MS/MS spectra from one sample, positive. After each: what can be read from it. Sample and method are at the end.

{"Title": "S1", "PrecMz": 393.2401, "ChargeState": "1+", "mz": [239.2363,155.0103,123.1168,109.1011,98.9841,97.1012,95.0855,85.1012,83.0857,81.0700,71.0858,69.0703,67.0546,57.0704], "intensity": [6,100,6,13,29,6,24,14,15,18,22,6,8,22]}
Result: Composition C19H38O6P+; not identified further. Observed at 6.8 min.
Annotated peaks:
239.2363 = C16H31O+ loss of C3H7O5P
155.0103 = C3H8O5P+
123.1168 = C9H15+
109.1011 = C8H13+
98.9841 = H4O4P+
97.1012 = C7H13+
95.0855 = C7H11+
85.1012 = C6H13+
83.0857 = C6H11+
81.0700 = C6H9+
71.0858 = C5H11+
69.0703 = C5H9+
67.0546 = C5H7+
57.0704 = C4H9+
Chance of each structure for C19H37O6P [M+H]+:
CPA(16:0/0:0), CCCCCCCCCCCCCCCC(=O)OCC1COP(=O)(O)O1: 30%
something else: 70%

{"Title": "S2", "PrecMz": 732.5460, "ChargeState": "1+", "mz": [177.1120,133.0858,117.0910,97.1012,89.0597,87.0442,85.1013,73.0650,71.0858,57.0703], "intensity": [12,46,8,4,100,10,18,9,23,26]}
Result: Ion C36H78NO13+, likely [M+NH4]+ of C36H74O13; structure open. Observed at 7.0 min.
Annotated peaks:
177.1120 = C8H17O4+
133.0858 = C6H13O3+
117.0910 = C6H13O2+
97.1012 = C7H13+
89.0597 = C4H9O2+
87.0442 = C4H7O2+
85.1013 = C6H13+
73.0650 = C4H9O+
71.0858 = C5H11+
57.0703 = C4H9+
Chance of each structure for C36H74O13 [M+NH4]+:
CCCCCCCCCCCCOCCOCCOCCOCCOCCOCCOCCOCCOCCOCCOCCOCCO: 46%
something else: 54%

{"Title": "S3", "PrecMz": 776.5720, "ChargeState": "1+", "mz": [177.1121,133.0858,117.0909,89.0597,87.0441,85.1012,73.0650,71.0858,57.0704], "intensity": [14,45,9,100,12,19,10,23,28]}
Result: Ion C38H82NO14+, likely [M+NH4]+ of C38H78O14; structure open. Observed at 7.0 min.
Annotated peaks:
177.1121 = C8H17O4+
133.0858 = C6H13O3+
117.0909 = C6H13O2+
89.0597 = C4H9O2+
87.0441 = C4H7O2+
85.1012 = C6H13+
73.0650 = C4H9O+
71.0858 = C5H11+
57.0704 = C4H9+
Chance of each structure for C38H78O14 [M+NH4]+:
CCCCCCCCCCCCOCCOCCOCCOCCOCCOCCOCCOCCOCCOCCOCCOCCOCCO: 47%
something else: 53%

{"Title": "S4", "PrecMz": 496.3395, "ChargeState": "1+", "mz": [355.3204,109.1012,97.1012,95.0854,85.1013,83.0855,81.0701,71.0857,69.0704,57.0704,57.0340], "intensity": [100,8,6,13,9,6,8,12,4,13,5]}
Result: lysophosphatidylethanolamine; LPE 19:0; C24H50NO7P; [M+H]+. Observed at 7.0 min.
Annotated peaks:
355.3204 = C22H43O3+ loss of C2H8NO4P
109.1012 = C8H13+
97.1012 = C7H13+
95.0854 = C7H11+
85.1013 = C6H13+
83.0855 = C6H11+
81.0701 = C6H9+
71.0857 = C5H11+
69.0704 = C5H9+
57.0704 = C4H9+
57.0340 = C3H5O+

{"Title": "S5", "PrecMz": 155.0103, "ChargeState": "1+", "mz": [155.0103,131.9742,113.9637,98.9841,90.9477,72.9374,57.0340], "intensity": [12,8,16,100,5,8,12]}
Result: Composition C3H8O5P+; not identified further. May be an in-source fragment. Observed at 7.4 min.
Annotated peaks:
155.0103 = C3H8O5P+ precursor
98.9841 = H4O4P+ loss of C3H4O
57.0340 = C3H5O+ loss of H3PO4

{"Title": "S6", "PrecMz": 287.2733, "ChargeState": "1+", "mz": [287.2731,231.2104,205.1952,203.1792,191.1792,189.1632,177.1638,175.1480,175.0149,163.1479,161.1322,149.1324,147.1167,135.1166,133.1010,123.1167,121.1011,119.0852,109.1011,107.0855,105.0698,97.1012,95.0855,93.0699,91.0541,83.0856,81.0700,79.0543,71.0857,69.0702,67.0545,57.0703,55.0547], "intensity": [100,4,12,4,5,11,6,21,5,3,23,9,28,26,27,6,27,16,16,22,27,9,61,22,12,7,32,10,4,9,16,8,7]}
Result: Composition C21H35+; not identified further. Observed at 7.5 min.
Annotated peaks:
287.2731 = C21H35+ precursor
231.2104 = C17H27+ loss of C4H8
205.1952 = C15H25+ loss of C6H10
203.1792 = C15H23+ loss of C6H12
191.1792 = C14H23+ loss of C7H12
189.1632 = C14H21+ loss of C7H14
177.1638 = C13H21+ loss of C8H14
175.1480 = C13H19+ loss of C8H16
163.1479 = C12H19+ loss of C9H16
161.1322 = C12H17+ loss of C9H18
149.1324 = C11H17+ loss of C10H18
147.1167 = C11H15+ loss of C10H20
135.1166 = C10H15+ loss of C11H20
133.1010 = C10H13+ loss of C11H22
123.1167 = C9H15+ loss of C12H20
119.0852 = C9H11+ loss of C12H24
109.1011 = C8H13+ loss of C13H22
107.0855 = C8H11+ loss of C13H24
105.0698 = C8H9+ loss of C13H26
97.1012 = C7H13+ loss of C14H22
95.0855 = C7H11+ loss of C14H24
93.0699 = C7H9+ loss of C14H26
91.0541 = C7H7+ loss of C14H28
83.0856 = C6H11+
81.0700 = C6H9+
79.0543 = C6H7+
71.0857 = C5H11+
69.0702 = C5H9+
67.0545 = C5H7+
57.0703 = C4H9+
55.0547 = C4H7+

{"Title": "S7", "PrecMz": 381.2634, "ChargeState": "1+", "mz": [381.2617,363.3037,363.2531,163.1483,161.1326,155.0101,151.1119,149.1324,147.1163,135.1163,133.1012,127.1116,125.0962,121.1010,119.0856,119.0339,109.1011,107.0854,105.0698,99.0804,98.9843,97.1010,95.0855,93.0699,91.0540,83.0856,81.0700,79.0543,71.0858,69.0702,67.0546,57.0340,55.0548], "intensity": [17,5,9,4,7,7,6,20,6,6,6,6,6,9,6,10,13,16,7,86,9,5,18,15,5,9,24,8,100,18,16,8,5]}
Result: Composition C22H37O5+; not identified further. Observed at 7.4 min.
Annotated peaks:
381.2617 = C22H37O5+ precursor
363.2531 = C22H35O4+ loss of H2O
163.1483 = C12H19+
161.1326 = C12H17+
151.1119 = C10H15O+
149.1324 = C11H17+
147.1163 = C11H15+
135.1163 = C10H15+
133.1012 = C10H13+
127.1116 = C8H15O+
125.0962 = C8H13O+
119.0856 = C9H11+
119.0339 = C4H7O4+
109.1011 = C8H13+
107.0854 = C8H11+
105.0698 = C8H9+
99.0804 = C6H11O+
97.1010 = C7H13+
95.0855 = C7H11+
93.0699 = C7H9+
91.0540 = C7H7+
83.0856 = C6H11+
81.0700 = C6H9+
79.0543 = C6H7+
71.0858 = C5H11+
69.0702 = C5H9+
67.0546 = C5H7+
57.0340 = C3H5O+
55.0548 = C4H7+

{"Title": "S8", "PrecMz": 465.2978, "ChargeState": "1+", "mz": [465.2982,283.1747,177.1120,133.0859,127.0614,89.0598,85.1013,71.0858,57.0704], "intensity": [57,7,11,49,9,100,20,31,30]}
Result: Composition C28H42NaO4+; not identified further. This ion alone may not settle the call. Observed at 7.3 min.
Annotated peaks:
465.2982 = C28H42NaO4+ precursor
85.1013 = C6H13+
71.0858 = C5H11+
57.0704 = C4H9+

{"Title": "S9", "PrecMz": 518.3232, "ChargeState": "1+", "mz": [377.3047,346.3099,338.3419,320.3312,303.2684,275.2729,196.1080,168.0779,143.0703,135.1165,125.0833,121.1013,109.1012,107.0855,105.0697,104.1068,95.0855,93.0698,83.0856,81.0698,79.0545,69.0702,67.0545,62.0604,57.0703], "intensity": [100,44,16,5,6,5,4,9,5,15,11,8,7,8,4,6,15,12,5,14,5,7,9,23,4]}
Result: Ion C26H49NO7P+, likely [M+H]+ of C26H48NO7P; structure open. Observed at 6.8 min.
Annotated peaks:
377.3047 = C24H41O3+ loss of C2H8NO4P
346.3099 = C23H40NO+ loss of C3H9O6P
338.3419 = C22H44NO+ loss of C4H5O6P
320.3312 = C22H42N+ loss of C4H7O7P
303.2684 = C21H35O+
275.2729 = C20H35+
168.0779 = C5H15NO3P+
143.0703 = C7H11O3+
135.1165 = C10H15+
109.1012 = C8H13+
107.0855 = C8H11+
105.0697 = C8H9+
104.1068 = C5H14NO+
95.0855 = C7H11+
93.0698 = C7H9+
83.0856 = C6H11+
81.0698 = C6H9+
79.0545 = C6H7+
69.0702 = C5H9+
67.0545 = C5H7+
62.0604 = C2H8NO+
57.0703 = C4H9+

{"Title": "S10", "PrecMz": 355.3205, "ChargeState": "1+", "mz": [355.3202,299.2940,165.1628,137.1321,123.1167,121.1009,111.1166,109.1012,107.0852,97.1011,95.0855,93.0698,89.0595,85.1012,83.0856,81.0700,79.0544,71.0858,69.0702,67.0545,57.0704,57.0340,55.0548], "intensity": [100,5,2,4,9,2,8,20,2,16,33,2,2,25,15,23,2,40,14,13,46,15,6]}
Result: Composition C22H43O3+; not identified further. Observed at 6.8 min.
Annotated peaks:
355.3202 = C22H43O3+ precursor
299.2940 = C19H39O2+ loss of C3H4O
165.1628 = C12H21+ loss of C10H22O3
137.1321 = C10H17+
123.1167 = C9H15+
111.1166 = C8H15+
109.1012 = C8H13+
107.0852 = C8H11+
97.1011 = C7H13+
95.0855 = C7H11+
93.0698 = C7H9+
85.1012 = C6H13+
83.0856 = C6H11+
81.0700 = C6H9+
79.0544 = C6H7+
71.0858 = C5H11+
69.0702 = C5H9+
67.0545 = C5H7+
57.0704 = C4H9+
57.0340 = C3H5O+
55.0548 = C4H7+

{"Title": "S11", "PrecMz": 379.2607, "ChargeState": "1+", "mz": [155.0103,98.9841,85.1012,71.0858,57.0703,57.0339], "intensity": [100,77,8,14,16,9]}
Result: Ion C19H40O5P+, likely [M+H]+ of C19H39O5P; structure open. Observed at 7.2 min.
Annotated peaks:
155.0103 = C3H8O5P+
98.9841 = H4O4P+
85.1012 = C6H13+
71.0858 = C5H11+
57.0703 = C4H9+
57.0339 = C3H5O+

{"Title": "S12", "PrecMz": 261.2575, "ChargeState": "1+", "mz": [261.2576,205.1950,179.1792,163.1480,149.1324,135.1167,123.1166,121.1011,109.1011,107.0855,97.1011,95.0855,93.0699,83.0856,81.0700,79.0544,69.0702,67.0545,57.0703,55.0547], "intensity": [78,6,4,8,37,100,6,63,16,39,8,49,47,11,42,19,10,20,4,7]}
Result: Composition C19H33+; not identified further. Observed at 7.1 min.
Annotated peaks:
261.2576 = C19H33+ precursor
205.1950 = C15H25+ loss of C4H8
179.1792 = C13H23+ loss of C6H10
163.1480 = C12H19+ loss of C7H14
149.1324 = C11H17+ loss of C8H16
135.1167 = C10H15+ loss of C9H18
123.1166 = C9H15+ loss of C10H18
109.1011 = C8H13+ loss of C11H20
107.0855 = C8H11+ loss of C11H22
97.1011 = C7H13+ loss of C12H20
95.0855 = C7H11+ loss of C12H22
93.0699 = C7H9+ loss of C12H24
83.0856 = C6H11+ loss of C13H22
81.0700 = C6H9+ loss of C13H24
79.0544 = C6H7+ loss of C13H26
69.0702 = C5H9+ loss of C14H24
67.0545 = C5H7+ loss of C14H26
57.0703 = C4H9+
55.0547 = C4H7+

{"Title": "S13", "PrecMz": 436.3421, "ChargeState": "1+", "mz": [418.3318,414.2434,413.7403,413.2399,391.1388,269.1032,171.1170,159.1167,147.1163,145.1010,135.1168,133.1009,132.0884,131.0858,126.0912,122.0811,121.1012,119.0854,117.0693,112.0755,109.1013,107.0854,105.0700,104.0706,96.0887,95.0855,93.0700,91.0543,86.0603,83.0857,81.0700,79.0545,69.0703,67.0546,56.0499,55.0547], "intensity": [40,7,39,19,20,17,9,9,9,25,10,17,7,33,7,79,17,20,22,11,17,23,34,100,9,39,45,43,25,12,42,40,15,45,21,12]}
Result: Ion C26H46NO4+, likely [M+H]+ of C26H45NO4; structure open. Observed at 7.4 min.
Annotated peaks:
418.3318 = C26H44NO3+ loss of H2O
171.1170 = C13H15+
159.1167 = C12H15+
147.1163 = C11H15+
145.1010 = C11H13+
135.1168 = C10H15+
133.1009 = C10H13+
131.0858 = C10H11+
126.0912 = C7H12NO+
122.0811 = C4H12NO3+
119.0854 = C9H11+
117.0693 = C9H9+
112.0755 = C6H10NO+
109.1013 = C8H13+
107.0854 = C8H11+
105.0700 = C8H9+
104.0706 = C4H10NO2+
95.0855 = C7H11+
93.0700 = C7H9+
91.0543 = C7H7+
86.0603 = C4H8NO+
83.0857 = C6H11+
81.0700 = C6H9+
79.0545 = C6H7+
69.0703 = C5H9+
67.0546 = C5H7+
56.0499 = C3H6N+
55.0547 = C4H7+

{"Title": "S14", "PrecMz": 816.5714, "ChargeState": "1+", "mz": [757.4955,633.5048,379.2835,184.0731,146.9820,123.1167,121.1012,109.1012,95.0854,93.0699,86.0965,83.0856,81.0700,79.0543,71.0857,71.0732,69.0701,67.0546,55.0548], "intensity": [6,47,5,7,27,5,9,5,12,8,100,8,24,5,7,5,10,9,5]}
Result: Ion C42H84NNaO10P+; neutral C42H84NO10P, RDBE 2; structure open. Observed at 7.5 min.
Annotated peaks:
633.5048 = C37H70NaO6+ loss of C5H14NO4P
379.2835 = C23H39O4+
146.9820 = C2H5NaO4P+
123.1167 = C9H15+
109.1012 = C8H13+
95.0854 = C7H11+
93.0699 = C7H9+
86.0965 = C5H12N+
83.0856 = C6H11+
81.0700 = C6H9+
79.0543 = C6H7+
71.0857 = C5H11+
69.0701 = C5H9+
67.0546 = C5H7+
55.0548 = C4H7+

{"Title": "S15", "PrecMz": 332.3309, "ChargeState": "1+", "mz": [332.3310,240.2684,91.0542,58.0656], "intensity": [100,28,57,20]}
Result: Composition C23H42N+; not identified further. Observed at 7.1 min.
Annotated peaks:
332.3310 = C23H42N+ precursor
240.2684 = C16H34N+ loss of C7H8
91.0542 = C7H7+
58.0656 = C3H8N+

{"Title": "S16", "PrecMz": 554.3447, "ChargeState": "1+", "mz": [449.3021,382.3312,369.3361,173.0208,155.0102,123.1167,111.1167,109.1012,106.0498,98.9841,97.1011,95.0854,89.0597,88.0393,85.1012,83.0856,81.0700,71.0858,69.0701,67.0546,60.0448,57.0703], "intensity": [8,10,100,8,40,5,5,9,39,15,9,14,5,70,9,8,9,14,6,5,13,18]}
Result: Lipid LPS 20:0 (C26H52NO9P, [M+H]+); chains and positions are not fixed. Observed at 7.2 min.
Annotated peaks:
449.3021 = C23H46O6P+ loss of C3H7NO3
382.3312 = C23H44NO3+ loss of C3H9O6P
369.3361 = C23H45O3+ loss of C3H8NO6P
173.0208 = C3H10O6P+
155.0102 = C3H8O5P+
123.1167 = C9H15+
111.1167 = C8H15+
109.1012 = C8H13+
106.0498 = C3H8NO3+
98.9841 = H4O4P+
97.1011 = C7H13+
95.0854 = C7H11+
89.0597 = C4H9O2+
88.0393 = C3H6NO2+
85.1012 = C6H13+
83.0856 = C6H11+
81.0700 = C6H9+
71.0858 = C5H11+
69.0701 = C5H9+
67.0546 = C5H7+
60.0448 = C2H6NO+
57.0703 = C4H9+

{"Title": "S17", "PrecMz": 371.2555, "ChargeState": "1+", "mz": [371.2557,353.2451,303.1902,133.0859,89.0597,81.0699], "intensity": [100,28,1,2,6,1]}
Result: Composition C22H36NaO3+; not identified further. This ion alone may not settle the call. Observed at 7.0 min.
Annotated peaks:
371.2557 = C22H36NaO3+ precursor
353.2451 = C22H34NaO2+ loss of H2O
81.0699 = C6H9+

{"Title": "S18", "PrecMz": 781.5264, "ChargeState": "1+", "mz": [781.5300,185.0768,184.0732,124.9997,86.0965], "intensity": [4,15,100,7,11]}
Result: No annotation. Observed at 7.0 min.

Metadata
Source given for the study: environmental samples
Instrument: Q Exactive
Study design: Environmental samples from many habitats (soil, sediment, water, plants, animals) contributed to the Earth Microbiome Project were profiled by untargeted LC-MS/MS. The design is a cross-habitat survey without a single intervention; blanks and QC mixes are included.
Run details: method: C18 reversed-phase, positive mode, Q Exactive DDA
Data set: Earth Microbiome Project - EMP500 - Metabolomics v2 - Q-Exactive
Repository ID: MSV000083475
